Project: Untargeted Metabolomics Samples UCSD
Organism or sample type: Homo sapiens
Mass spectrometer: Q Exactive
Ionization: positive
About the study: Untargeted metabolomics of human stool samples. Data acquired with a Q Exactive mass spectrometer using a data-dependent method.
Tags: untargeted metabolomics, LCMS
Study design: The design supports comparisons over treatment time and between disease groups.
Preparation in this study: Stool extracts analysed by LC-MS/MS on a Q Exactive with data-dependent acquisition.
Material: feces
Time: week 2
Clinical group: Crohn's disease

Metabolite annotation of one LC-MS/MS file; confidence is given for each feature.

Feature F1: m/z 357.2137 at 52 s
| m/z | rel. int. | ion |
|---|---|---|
| 357.2136 | 100 | precursor |
| 175.1194 | 72 | C6H15N4O2+ |
| 195.1234 | 47 | C8H19O5+ |
| 89.0598 | 34 | C4H9O2+ |
| 70.0655 | 33 | C4H8N+ |
| 116.0708 | 29 | C5H10NO2+ |
| 239.1505 | 25 | C11H19N4O2+ |
| 124.0872 | 20 | C6H10N3+ |
| 133.0863 | 16 | C6H13O3+ |
| 341.1809 | 16 |  |
| 86.0966 | 16 | C5H12N+ |
| 339.2032 | 14 | C16H27N4O4+ (loss of H2O) |
| 60.0561 | 14 |  |
| 84.0810 | 13 | C5H10N+ |
| 69.0338 | 13 | C4H5O+ |
| 226.1554 | 9 | C11H20N3O2+ |
| 113.0962 | 8 | C7H13O+ |
| 126.0916 | 8 | C7H12NO+ |
| 194.1300 | 7 | C10H16N3O+ |
| 182.1181 | 7 | C10H16NO2+ |
| 140.1074 | 7 | C8H14NO+ |
| 158.0929 | 6 | C6H12N3O2+ |
| 132.1025 | 6 | C6H14NO2+ |
| 185.0486 | 6 |  |
| 181.0972 | 5 | C9H13N2O2+ |
| 111.0441 | 5 | C6H7O2+ |
| 208.1448 | 5 | C11H18N3O+ |
| 128.0710 | 5 | C6H10NO2+ |
| 123.0099 | 5 |  |
| 209.0919 | 5 | C10H13N2O3+ |
| 214.9490 | 5 |  |
| 57.0340 | 4 | C3H5O+ |
| 72.0812 | 4 | C4H10N+ |
| 85.0533 | 4 |  |
| 100.0967 | 4 |  |
What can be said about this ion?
Ion C16H29N4O5+, likely [M+H]+ of C16H28N4O5; structure open. Class: Carboxylic acids and derivatives. Estimated probability 0.92.

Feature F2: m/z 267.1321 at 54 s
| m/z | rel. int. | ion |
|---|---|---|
| 167.1157 | 100 | C7H16N2NaO+ |
| 267.1320 | 82 | precursor |
| 86.0966 | 32 | C5H12N+ |
| 112.0872 | 32 |  |
| 70.0654 | 19 | C4H8N+ |
| 84.0810 | 16 | C5H10N+ |
| 116.0709 | 13 | C5H10NO2+ |
| 115.0868 | 13 | C5H11N2O+ |
| 251.1394 | 11 |  |
| 134.0968 | 11 | C9H12N+ |
| 250.1443 | 9 |  |
| 150.0915 | 8 | C9H12NO+ |
| 168.1188 | 8 |  |
| 195.1134 | 8 | C10H15N2O2+ (loss of CH5NaO2) |
| 122.0964 | 7 | C8H12N+ |
| 120.0810 | 7 | C8H10N+ |
| 143.0820 | 7 | C6H11N2O2+ |
| 91.8914 | 6 |  |
| 95.0603 | 6 | C5H7N2+ |
| 136.0760 | 5 | C8H10NO+ |
| 87.0441 | 5 | C4H7O2+ |
| 130.0869 | 5 | C6H12NO2+ |
| 251.1020 | 5 |  |
| 199.0122 | 5 |  |
| 243.1221 | 5 |  |
| 214.7960 | 5 |  |
| 198.2118 | 5 |  |
| 204.0875 | 5 |  |
| 107.0493 | 4 | C7H7O+ |
| 121.0654 | 4 | C8H9O+ |
| 84.0445 | 4 |  |
| 57.0342 | 3 |  |
What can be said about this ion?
Ion C11H20N2NaO4+, likely [M+Na]+ of C11H20N2O4; structure open. Class: Carboxylic acids and derivatives. This ion alone may not settle the call. Estimated probability 0.92.

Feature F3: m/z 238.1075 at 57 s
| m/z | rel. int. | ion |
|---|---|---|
| 192.1024 | 100 | C11H14NO2+ (loss of CH2O2) |
| 132.0811 | 42 | C9H10N+ |
| 193.1341 | 20 |  |
| 193.1058 | 12 |  |
| 89.0598 | 8 | C4H9O2+ |
| 238.1073 | 7 | precursor |
| 133.0849 | 5 |  |
| 135.0807 | 5 | C9H11O+ |
| 178.0864 | 4 |  |
Identity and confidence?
Ion C12H16NO4+, likely [M+H]+ of C12H15NO4; structure open. Class: Carboxylic acids and derivatives. Estimated probability 0.99.
Possible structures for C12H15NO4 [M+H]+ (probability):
30% 2-[(2-methoxyacetyl)amino]-3-phenylpropanoic acid, COCC(=O)NC(Cc1ccccc1)C(=O)O
3% 2-(2-carboxyethylamino)-3-phenylpropanoic acid, O=C(O)CCNC(Cc1ccccc1)C(=O)O (in silico)
67% something else

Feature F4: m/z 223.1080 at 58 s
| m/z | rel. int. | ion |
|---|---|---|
| 120.0811 | 100 | C8H10N+ phenylalanine immonium |
| 166.0865 | 65 | C9H12NO2+ (*NC(Cc1ccccc1)C(=O)O) |
| 177.1026 | 23 | C10H13N2O+ (loss of CH2O2) |
| 121.0844 | 8 |  |
| 167.0899 | 7 |  |
| 223.1080 | 5 | precursor |
| 200.9729 | 4 |  |
| 155.9751 | 3 |  |
What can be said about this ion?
[M+H]+, C11H14N2O3, NCC(=O)NC(Cc1ccccc1)C(=O)O, Glycyl-L-phenylalanine [level 2]

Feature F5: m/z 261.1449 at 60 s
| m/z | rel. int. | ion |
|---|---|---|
| 86.0966 | 100 | C5H12N+ |
| 132.1023 | 61 | C6H14NO2+ |
| 84.0446 | 30 | C4H6NO+ |
| 130.0503 | 15 | C5H8NO3+ |
| 198.1130 | 14 | C10H16NO3+ (loss of CH5NO2) |
| 261.1446 | 14 | precursor |
| 244.1183 | 11 | C11H18NO5+ (loss of NH3) |
| 87.0999 | 5 |  |
| 170.1179 | 4 | C9H16NO2+ (loss of C2H5NO3) |
| 133.1056 | 4 |  |
Which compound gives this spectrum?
Neutral formula C11H20N2O5 ([M+H]+); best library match gamma-Glutamylleucine, SMILES CC(C)CC(NC(=O)CCC(N)C(=O)O)C(=O)O. Regioisomers cannot be ruled out by MS2.

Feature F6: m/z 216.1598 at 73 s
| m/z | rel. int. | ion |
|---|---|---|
| 170.1541 | 100 | C10H20NO+ (loss of CH2O2) |
| 216.1596 | 20 | precursor |
| 171.1574 | 10 |  |
| 86.0966 | 10 | C5H12N+ |
| 152.1436 | 4 | C10H18N+ (loss of CH2O2 + H2O) |
| 114.0916 | 4 | C6H12NO+ |
Identity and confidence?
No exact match. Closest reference: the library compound, CCC(C)C(NCC(C)O)C(=O)O ([M+H]+ 190.1438), shifted by +26.0157 (+C2H2). (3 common, 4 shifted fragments) Likely C11H21NO3, observed as [M+H]+. Suggests C2H2 more (two carbons and a double bond). The link is tentative.

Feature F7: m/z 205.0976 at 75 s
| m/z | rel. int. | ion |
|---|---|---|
| 188.0711 | 100 | C11H10NO2+ (loss of NH3) |
| 146.0604 | 78 | C9H8NO+ (loss of C2H5NO) |
| 148.1124 | 20 |  |
| 189.0745 | 14 |  |
| 144.0811 | 13 | C10H10N+ (loss of CH3NO2) |
| 159.0920 | 9 | C10H11N2+ (loss of CH2O2) |
| 118.0654 | 7 | C8H8N+ (loss of C3H5NO2) |
| 147.0637 | 7 |  |
| 190.1232 | 5 |  |
| 132.0812 | 5 | C9H10N+ (loss of C2H3NO2) |
| 90.9767 | 5 |  |
| 170.0602 | 5 | C11H8NO+ (loss of H2O + NH3) |
Which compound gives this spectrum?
Putatively Tryptophan (C11H12N2O2, [M+H]+): NC(Cc1c[nH]c2ccccc12)C(=O)O The isomer O=C(O)CNCc1c[nH]c2ccccc12 fits about as well.

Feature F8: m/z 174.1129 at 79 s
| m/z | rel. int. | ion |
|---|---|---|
| 86.0602 | 100 | C4H8NO+ (loss of C4H8O2) |
| 156.1021 | 49 | C8H14NO2+ (loss of H2O) |
| 104.0708 | 31 | C4H10NO2+ (loss of C4H6O) |
| 57.0704 | 30 | C4H9+ |
| 90.0550 | 26 | C3H8NO2+ (loss of C5H8O) |
| 125.0030 | 23 |  |
| 71.0495 | 21 | C4H7O+ |
| 106.9921 | 20 |  |
| 128.0167 | 16 |  |
| 86.0060 | 13 |  |
| 86.0967 | 13 | C5H12N+ (loss of C3H4O3) |
| 158.0028 | 11 |  |
| 132.0118 | 9 |  |
| 146.0606 | 9 |  |
| 87.0442 | 9 | C4H7O2+ (loss of C4H9NO) |
| 130.0657 | 8 |  |
| 87.0635 | 7 |  |
| 159.0767 | 7 |  |
| 70.0655 | 7 | C4H8N+ |
| 116.0709 | 6 | C5H10NO2+ (loss of C3H6O) |
| 126.9557 | 6 |  |
| 69.0339 | 5 | C4H5O+ |
| 97.0077 | 5 |  |
| 174.1127 | 5 | precursor |
| 133.9503 | 4 |  |
| 134.0033 | 4 |  |
| 114.0916 | 4 | C6H12NO+ (loss of C2H4O2) |
| 128.1073 | 4 | C7H14NO+ (loss of CH2O2) |
| 113.0711 | 4 |  |
| 92.9497 | 4 |  |
| 105.0742 | 4 |  |
| 72.0448 | 4 |  |
| 157.1056 | 4 |  |
| 156.1384 | 3 |  |
| 91.8917 | 3 |  |
| 114.0552 | 3 |  |
Best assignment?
Ion C8H16NO3+, likely [M+H]+ of C8H15NO3; structure open. Estimated probability 0.95.

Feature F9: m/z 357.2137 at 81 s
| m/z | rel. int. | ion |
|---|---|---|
| 175.1194 | 100 | C6H15N4O2+ |
| 357.2133 | 77 | precursor |
| 70.0655 | 26 | C4H8N+ |
| 60.0561 | 26 |  |
| 116.0708 | 23 | C5H10NO2+ |
| 113.0961 | 13 | C7H13O+ |
| 130.0978 | 13 | C5H12N3O+ |
| 158.0925 | 12 | C6H12N3O2+ |
| 90.9767 | 9 |  |
| 187.1081 | 9 | C8H15N2O3+ |
| 99.0803 | 8 | C6H11O+ |
| 181.0974 | 6 | C9H13N2O2+ |
| 84.0809 | 6 | C5H10N+ |
| 339.2029 | 6 | C16H27N4O4+ (loss of H2O) |
| 176.1226 | 6 |  |
| 132.1023 | 4 | C6H14NO2+ |
| 209.0922 | 4 | C10H13N2O3+ |
| 86.0965 | 4 | C5H12N+ |
| 112.0869 | 4 | C5H10N3+ |
| 239.1508 | 4 | C11H19N4O2+ |
| 183.1019 | 4 |  |
| 175.0347 | 3 |  |
| 157.1088 | 3 |  |
| 226.1550 | 3 |  |
Best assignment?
Ion C16H29N4O5+, likely [M+H]+ of C16H28N4O5; structure open. Class: Carboxylic acids and derivatives. Estimated probability 0.98.

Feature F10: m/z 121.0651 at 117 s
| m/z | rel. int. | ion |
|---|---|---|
| 121.0650 | 100 | precursor |
| 79.0181 | 61 | C5H3O+ (loss of C3H6) |
| 62.9295 | 53 |  |
| 93.0700 | 41 | C7H9+ (loss of CO) |
| 70.0129 | 24 |  |
| 103.0543 | 24 | C8H7+ (loss of H2O) |
| 91.0543 | 23 | C7H7+ (loss of CH2O) |
| 103.9557 | 17 |  |
| 105.0700 | 13 |  |
| 88.0233 | 12 |  |
| 95.0492 | 11 | C6H7O+ (loss of C2H2) |
| 84.9598 | 8 |  |
| 56.9653 | 8 |  |
| 97.0077 | 7 |  |
| 61.0401 | 6 |  |
| 94.0733 | 4 |  |
| 74.0602 | 3 |  |
| 61.0077 | 3 |  |
| 91.8919 | 2 |  |
| 79.0544 | 2 |  |
What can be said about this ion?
The ion is C8H9O+. Estimated probability 0.99.

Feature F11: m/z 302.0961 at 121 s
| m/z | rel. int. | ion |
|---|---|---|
| 302.0961 | 100 | precursor |
| 168.0480 | 98 | C8H10NOS+ |
| 144.1022 | 55 |  |
| 135.0557 | 54 | C7H7N2O+ |
| 86.0966 | 46 |  |
| 157.1337 | 45 |  |
| 154.0864 | 33 | C8H12NO2+ |
| 70.0655 | 19 | C4H8N+ |
| 137.0839 | 18 | C8H11NO+• |
| 84.0809 | 16 | C5H10N+ |
| 269.1159 | 16 | C15H15N3O2+• |
| 136.0766 | 14 | C8H10NO+ |
| 98.0967 | 11 |  |
| 169.0517 | 9 |  |
| 185.1286 | 8 |  |
| 72.0812 | 8 | C4H10N+ |
| 129.1029 | 6 |  |
| 270.1208 | 6 |  |
| 120.0815 | 5 | C8H10N+ |
| 130.0871 | 5 |  |
| 257.1865 | 5 |  |
| 231.1136 | 5 | C13H15N2O2+ (loss of C2HNS) |
| 268.1081 | 5 | C15H14N3O2+ (loss of H2S) |
| 136.0596 | 5 |  |
| 105.0703 | 5 | C8H9+ |
| 140.0709 | 4 | C7H10NO2+ |
| 116.0711 | 4 | C5H10NO2+ |
| 118.0866 | 4 |  |
| 193.8751 | 4 |  |
| 147.1132 | 4 |  |
| 215.1316 | 4 |  |
| 120.0316 | 3 |  |
What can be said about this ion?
Ion C15H16N3O2S+, likely [M+H]+ of C15H15N3O2S; structure open. Class: Benzimidazoles. Estimated probability 0.91.
Possible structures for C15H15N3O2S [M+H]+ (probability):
19% Cc1c[nH]c(CSc2nc3ccc(O)cc3[nH]2)c(C)c1=O
4% COc1ccnc(CSc2nc3c(O)cccc3[nH]2)c1C (in silico)
3% COc1ccnc(CSc2nc3ccc(O)cc3[nH]2)c1C (in silico)
74% something else

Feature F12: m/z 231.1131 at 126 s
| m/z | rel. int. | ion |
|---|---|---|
| 144.0811 | 100 | C10H10N+ (loss of C3H5NO2) |
| 146.0967 | 22 | C10H12N+ (loss of C3H3NO2) |
| 231.1130 | 22 | precursor |
| 185.1078 | 13 | C12H13N2+ (loss of CH2O2) |
| 114.0552 | 11 | C5H8NO2+ |
| 158.0966 | 11 | C11H12N+ (loss of C2H3NO2) |
| 202.0869 | 8 | C12H12NO2+ (loss of CH3N) |
| 145.0843 | 8 |  |
| 214.0863 | 5 | C13H12NO2+ (loss of NH3) |
| 170.0967 | 5 | C12H12N+ (loss of CH3NO2) |
| 72.0811 | 5 | C4H10N+ |
| 187.1236 | 5 | C12H15N2+ (loss of CO2) |
| 86.0966 | 5 |  |
| 208.9552 | 3 |  |
Annotation?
Ion C13H15N2O2+, likely [M+H]+ of C13H14N2O2; structure open. Estimated probability 0.98.
Possible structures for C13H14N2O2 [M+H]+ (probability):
8% CC1(C(=O)O)NCCc2c1[nH]c1ccccc21
5% CN1Cc2[nH]c3ccccc3c2CC1C(=O)O
5% Tetrahydroharman-3-carboxylic acid, CC1NC(C(=O)O)Cc2c1[nH]c1ccccc21
82% something else
